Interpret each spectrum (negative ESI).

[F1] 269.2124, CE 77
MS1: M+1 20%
m/z=269.2120; int=100; label=C16H29O3- precursor
m/z=107.0875; int=28; label=C8H11-
m/z=119.9603; int=27
Ion formula C16H29O3-; adduct and structure open. Possibly formed in the source. Retention 10.8 min.

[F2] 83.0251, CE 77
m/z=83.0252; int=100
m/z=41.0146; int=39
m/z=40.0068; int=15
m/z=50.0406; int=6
Ion formula C3H3N2O-; adduct and structure open. Retention 10.9 min.
Ranked candidates for C3H4N2O [M-H]-: 0.28 1,3-Dihydroimidazol-2-one, O=c1[nH]cc[nH]1 | 0.05 Cyanoacetamide, N#CCC(N)=O | 0.04 4H-1,3-oxazol-5-imine, N=C1CN=CO1 | 0.63 other

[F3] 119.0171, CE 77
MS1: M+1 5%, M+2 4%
m/z=119.0171; int=100; label=C4H7O2S- precursor
m/z=76.9702; int=63; label=CHO2S- loss of C3H6
m/z=60.9752; int=14; label=CHOS- loss of C3H6O
m/z=101.0068; int=9; label=C4H5OS- loss of H2O
m/z=94.9805; int=7
m/z=59.9676; int=7
Tentative composition C4H7O2S-. Likely class: Sulfonyls. Retention 10.9 min.

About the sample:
Organism: Escherichia coli
Acquired on: Thermo Orbitrap Exploris 240
Preparation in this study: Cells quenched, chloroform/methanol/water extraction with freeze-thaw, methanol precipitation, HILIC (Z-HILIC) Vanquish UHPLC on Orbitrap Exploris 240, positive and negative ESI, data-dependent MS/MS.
Strain: clinical isolate
Dose: 4x MIC
Material: bacterial cell pellet
Time: 0 h
Data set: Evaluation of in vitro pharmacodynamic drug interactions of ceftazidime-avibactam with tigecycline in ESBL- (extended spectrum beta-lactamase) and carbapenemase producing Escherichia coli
